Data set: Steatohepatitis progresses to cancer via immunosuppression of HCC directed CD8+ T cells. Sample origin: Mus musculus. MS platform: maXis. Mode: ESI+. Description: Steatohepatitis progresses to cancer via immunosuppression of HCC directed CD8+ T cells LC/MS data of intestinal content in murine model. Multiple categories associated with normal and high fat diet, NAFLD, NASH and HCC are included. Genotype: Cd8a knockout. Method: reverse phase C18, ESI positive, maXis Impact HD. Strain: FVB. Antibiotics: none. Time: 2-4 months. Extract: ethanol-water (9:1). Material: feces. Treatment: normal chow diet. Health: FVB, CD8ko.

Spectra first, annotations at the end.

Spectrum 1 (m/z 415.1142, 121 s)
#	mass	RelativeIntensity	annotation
1	144.0443	268
2	162.0553	9491	C9H8NO2+
3	163.0590	817
4	190.0497	1791	C10H8NO3+
5	191.0541	217
6	208.0607	9999	C10H10NO4+
7	209.0639	890
Spectrum 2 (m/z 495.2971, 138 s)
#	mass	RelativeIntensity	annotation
1	84.0810	56	C5H10N+
2	98.0987	53
3	112.1134	160	C7H14N+
4	129.1379	118	C7H17N2+
5	155.1174	513	C8H15N2O+
6	171.1547	98
7	211.0788	87
8	212.0779	64
9	212.1751	89	C11H22N3O+
10	213.0896	198	C12H11N3O+•
11	225.0351	51
12	225.0923	1102	C15H13O2+
13	226.0955	116
14	253.0858	331	C16H13O3+
15	271.0978	197
16	324.1592	65	C20H22NO3+
17	326.1740	55
18	350.1421	84	C21H20NO4+
19	350.1776	156	C22H24NO3+
20	367.2060	61
21	407.2325	63	C25H31N2O3+
22	421.2129	286	C25H29N2O4+
23	422.2175	55
24	438.2352	60
25	452.2542	363	C26H34N3O4+
26	453.2580	125
27	466.2717	1173	C27H36N3O4+
28	467.2722	279
29	468.2703	72
30	478.2693	550	C28H36N3O4+
31	479.2727	143
32	492.1806	68
33	493.2463	60
34	493.2798	64
35	495.2967	9999	precursor
Spectrum 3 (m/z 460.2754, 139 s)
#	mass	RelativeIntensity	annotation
1	86.0956	2549	C5H12N+
2	101.0691	392
3	104.0535	499
4	128.1069	453	C7H14NO+
5	129.1041	476
6	130.0510	2004	C5H8NO3+
7	146.0705	584	C8H8N3+
8	147.0767	7494	C5H11N2O3+
9	158.1215	407
10	169.0955	399
11	172.1150	446
12	173.1285	5468	C8H17N2O2+
13	174.1100	1297
14	182.0841	461
15	185.0578	369
16	187.1063	607
17	195.1107	384
18	201.1248	4355	C9H17N2O3+
19	202.1299	898
20	242.0812	376	C14H12NO3+
21	243.1308	860	C6H19N4O6+
22	245.1815	791
23	259.0965	415
24	260.1604	6904	C11H22N3O4+
25	261.1653	876
26	267.1570	538	C10H23N2O6+
27	269.1830	522	C9H25N4O5+
28	314.2053	1997	C10H28N5O6+
29	315.1351	415
30	315.2089	799
31	440.1842	492
32	445.2036	514
33	457.2567	630
34	458.2144	898
35	458.2526	653
36	460.2757	9999	precursor
Spectrum 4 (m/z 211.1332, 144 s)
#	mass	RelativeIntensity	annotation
1	91.0545	202	C7H7+
2	93.0673	269
3	102.0513	194
4	107.0858	509	C8H11+
5	109.0677	187
6	110.0588	516
7	113.0581	209
8	119.0451	352
9	119.0869	292	C9H11+
10	122.1090	224
11	122.9516	202
12	133.1016	3269	C10H13+
13	134.1043	673
14	135.0611	224
15	137.0493	202
16	137.0654	337
17	146.0631	554
18	147.1165	1204	C11H15+
19	149.0961	194	C10H13O+
20	150.0702	232
21	151.0762	756	C9H11O2+
22	151.1136	2430
23	155.0708	905	C8H11O3+
24	156.0821	299
25	165.1350	232
26	166.1360	262
27	175.1110	449	C12H15O+
28	180.1366	322
29	193.1219	2274	C12H17O2+
30	194.1295	247
31	196.1020	224
32	200.0643	209
33	202.0135	209
34	203.1349	209
35	205.1318	202
36	211.1327	9999	precursor
Spectrum 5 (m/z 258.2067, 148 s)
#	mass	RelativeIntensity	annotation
1	120.0808	85	C8H10N+
2	136.0742	66
3	140.1117	55
4	151.0837	54
5	159.1051	53
6	211.1478	81
7	222.1859	499	C14H24NO+
8	223.1583	68
9	234.0949	86
10	235.1325	72
11	239.1185	53
12	240.1955	1765	C14H26NO2+
13	241.1982	288
14	256.1882	52
15	258.2070	9999	precursor
Spectrum 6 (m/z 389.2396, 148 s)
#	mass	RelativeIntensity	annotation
1	86.0967	5175	C5H12N+
2	129.1016	832	C6H13N2O+
3	145.0492	516	C6H9O4+
4	173.1291	9052	C8H17N2O2+
5	174.1336	1180
6	185.1290	853	C9H17N2O2+
7	189.1248	9999	C8H17N2O3+
8	190.1273	1749
9	191.1308	464
10	199.1756	664
11	201.1253	6196	C9H17N2O3+
12	202.1283	1075
13	203.1321	474
14	215.1442	453	C15H19O+
15	224.0587	738
16	240.0931	495
17	266.1205	464
18	269.1902	706
19	274.1196	453
20	314.2069	6005	C15H28N3O4+
21	315.2117	1064
22	342.1674	464
23	351.2154	506
24	354.9930	558
25	363.1658	495
26	365.0819	516
27	369.1487	548
28	371.1494	495
29	372.2069	485
30	375.2217	548	C16H31N4O6+
31	387.1233	1180
32	387.1653	1064
33	387.2485	558
34	387.6630	601
35	387.7360	495
36	389.2401	4213	precursor
Spectrum 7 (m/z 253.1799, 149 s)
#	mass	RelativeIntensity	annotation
1	81.0701	672	C6H9+
2	83.0856	1094	C6H11+
3	95.0861	1969	C7H11+
4	107.0879	906
5	119.0864	828	C9H11+
6	121.1008	781	C9H13+
7	129.1171	578
8	133.1025	656	C10H13+
9	135.0225	812
10	135.1226	687
11	163.1443	562
12	173.1337	703	C13H17+
13	175.1481	1546	C13H19+
14	178.0997	734
15	189.1616	922
16	191.1230	562
17	191.1443	1110	C13H19O+
18	195.1014	3391	C11H15O3+
19	195.1390	594	C12H19O2+
20	197.1235	828
21	199.1510	594
22	209.1530	812	C13H21O2+
23	217.1610	1859
24	223.1423	562
25	223.1669	2827
26	224.1765	1672
27	225.1867	719	C14H25O2+
28	229.0781	656
29	234.1760	578
30	235.0882	578
31	235.1698	9999	C15H23O2+
32	236.0399	1562
33	236.1746	1609
34	238.0910	703
35	243.1094	656
36	253.1803	4140	precursor
Spectrum 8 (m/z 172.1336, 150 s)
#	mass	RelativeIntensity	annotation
1	81.0689	310	C6H9+
2	86.0960	370	C5H12N+
3	88.9517	358
4	93.0700	655	C7H9+
5	95.0443	167
6	99.0689	286
7	103.0223	405
8	107.0837	286
9	109.1006	1025	C8H13+
10	111.1198	226
11	112.1204	310
12	113.0557	286
13	119.0897	608
14	124.1162	203
15	125.0449	322
16	128.0479	286
17	130.0120	310
18	130.0765	370
19	130.9930	429
20	131.9994	381
21	137.1028	358
22	139.0182	226
23	141.1285	310
24	142.0804	191
25	145.1064	286
26	146.0636	262
27	148.0190	250
28	148.0800	429
29	149.0443	393
30	153.0869	203
31	153.1287	334
32	154.1234	4589	C9H16NO+
33	155.1233	691
34	157.0623	334
35	157.0953	250
36	172.1338	9999	precursor
Spectrum 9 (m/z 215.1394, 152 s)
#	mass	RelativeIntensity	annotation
1	95.0866	228
2	109.1001	334
3	137.0963	1036	C9H13O+
4	154.1229	8070	C9H16NO+
5	155.1304	726
6	172.1343	9999	C9H18NO2+
7	173.1389	615
8	180.1032	242
9	195.0712	223
10	197.1302	2895	C10H17N2O2+
11	198.1354	349
12	215.1416	2223	precursor
Spectrum 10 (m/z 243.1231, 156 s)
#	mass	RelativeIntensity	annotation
1	117.0702	218
2	119.0857	2927	C9H11+
3	120.0902	209
4	125.0590	266
5	133.1013	716	C10H13+
6	137.0969	1612	C9H13O+
7	143.0868	276
8	147.0826	241
9	161.0958	1764	C11H13O+
10	165.0914	4548	C10H13O2+
11	166.0947	528
12	179.1076	7714	C11H15O2+
13	180.1096	815
14	181.1233	226
15	189.0915	958	C12H13O2+
16	197.1181	329
17	207.1034	2265	C12H15O3+
18	208.1056	301
19	225.1127	9999	C12H17O4+
20	226.1167	998
21	243.1210	990	precursor
Spectrum 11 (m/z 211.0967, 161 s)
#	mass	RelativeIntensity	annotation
1	99.0441	500	C5H7O2+
2	109.0627	450
3	109.0973	312
4	111.0793	350
5	122.0727	337
6	123.0419	1338
7	123.0792	363
8	124.0454	712
9	125.0480	388
10	128.1152	287
11	131.0904	500
12	134.0666	400
13	136.0737	625
14	137.0575	700
15	137.0895	388
16	146.1079	287
17	148.0340	300
18	149.0604	4511	C9H9O2+
19	150.0987	350
20	151.1118	1300
21	155.0695	775	C8H11O3+
22	165.0918	2624	C10H13O2+
23	166.0925	1150
24	167.0733	450
25	183.1111	325
26	187.1145	350
27	193.0862	9999	C11H13O3+
28	193.1223	825
29	194.0871	388
30	196.0775	363
31	199.0580	363
32	200.0938	337
33	200.1403	363
34	204.1452	300
35	207.0907	537
36	211.0995	4375
Spectrum 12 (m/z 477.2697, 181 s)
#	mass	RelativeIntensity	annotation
1	86.0963	1127	C5H12N+
2	116.0717	2817	C5H10NO2+
3	120.0811	8119	C8H10N+
4	129.1422	856
5	143.1147	1086
6	162.0932	856
7	171.1147	960
8	183.1104	918	C4H15N4O4+
9	184.0613	814	C8H10NO4+
10	187.1442	8329	C9H19N2O2+
11	188.1468	835
12	213.0814	1064
13	215.1394	4572	C10H19N2O3+
14	216.1474	1315
15	221.1529	898
16	229.1463	918	C13H17N4+
17	235.1190	1002
18	251.0872	960	C20H11+
19	263.1394	9999	C14H19N2O3+
20	268.1194	981	C13H18NO5+
21	270.1258	1064
22	279.1664	835	C10H23N4O5+
23	292.1310	1086	C14H18N3O4+
24	309.0986	1169	C13H15N3O6+•
25	316.1609	1106
26	351.1011	835
27	362.2095	3508	C19H28N3O4+
28	363.2120	856
29	382.1069	1691
30	399.2263	856	C18H31N4O6+
31	445.3057	1252
32	467.6589	1211
33	474.2429	1754
34	474.8971	835
35	475.1679	1963
36	477.2728	3903	precursor

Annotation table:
1 (415.1142): The ion is C20H19N2O8+. Confidence 0.98.
2 (495.2971): Likely formula C28H38N4O4 ([M+H]+, ion C28H39N4O4+). Confidence 0.98.
Possible structures for C28H38N4O4 [M+H]+ (probability): O=C1CC2NCCCNCCCCN(CCCN1)C(=O)CCc1ccc(O)c(c1)Oc1ccc2cc1 (in silico): 0.08; O=C1CC2NCCCNCCCCN(CCCN1)C(=O)C(Cc1ccc(O)cc1)c1cc2ccc1O (in silico): 0.03; something else: 0.89
3 (460.2754): Likely formula C20H37N5O7 ([M+H]+, ion C20H38N5O7+).
4 (211.1332): The ion is C12H19O3+. Confidence 1.00.
Possible structures for C12H18O3 [M+H]+ (probability): Jasmonic acid, CCC=CCC1C(=O)CCC1CC(=O)O: 0.34; Botryosphaerinone, CCC=CCC1CC(=O)CC1CC(=O)O: 0.04; something else: 0.62
5 (258.2067): Likely formula C14H27NO3 ([M+H]+, ion C14H28NO3+). Confidence 0.91.
Possible structures for C14H27NO3 [M+H]+ (probability): CC1NC(CCCCCCCC(=O)O)CCC1O: 0.21; something else: 0.79
6 (389.2396): Likely formula C17H32N4O6 ([M+H]+, ion C17H33N4O6+). Likely class: Polypeptides. Confidence 0.96.
7 (253.1799): Likely formula C15H24O3 ([M+H]+, ion C15H25O3+).
8 (172.1336): The ion is C9H18NO2+. Possibly formed in the source. Confidence 1.00.
9 (215.1394): The ion is C10H19N2O3+.
10 (243.1231): Likely formula C12H18O5 ([M+H]+, ion C12H19O5+). Confidence 0.99.
Possible structures for C12H18O5 [M+H]+ (probability): O=C(O)CCC12CCCCC1(O)OC(=O)CC2: 0.10; O=C(O)CCC1(CCC(=O)O)CCCCC1=O: 0.09; O=C(O)CCCCC1C(=O)CCC1CC(=O)O (in silico): 0.07; CC1CCC(CC(=O)O)C(CCC(=O)O)C1=O: 0.05; 3-[3-(2-carboxyethyl)-2-oxocyclohexyl]propanoic acid, O=C(O)CCC1CCCC(CCC(=O)O)C1=O: 0.04; something else: 0.65
11 (211.0967): Likely formula C11H14O4 ([M+H]+, ion C11H15O4+). Confidence 0.93.
Possible structures for C11H14O4 [M+H]+ (probability): O=C(O)CCCCc1cc(O)cc(O)c1: 0.42; 5-34DiHydroxyPhenylValeric acid, O=C(O)CCCCc1ccc(O)c(O)c1: 0.08; something else: 0.50
12 (477.2697): Likely formula C24H36N4O6 ([M+H]+, ion C24H37N4O6+). Likely class: Polypeptides.
Possible structures for C24H36N4O6 [M+H]+ (probability): CCC(C)C(NC(=O)C(N)C(C)O)C(=O)NC(Cc1ccccc1)C(=O)N1CCCC1C(=O)O (in silico): 0.11; CC(C)CC(NC(=O)C(N)C(C)O)C(=O)NC(Cc1ccccc1)C(=O)N1CCCC1C(=O)O (in silico): 0.06; something else: 0.83
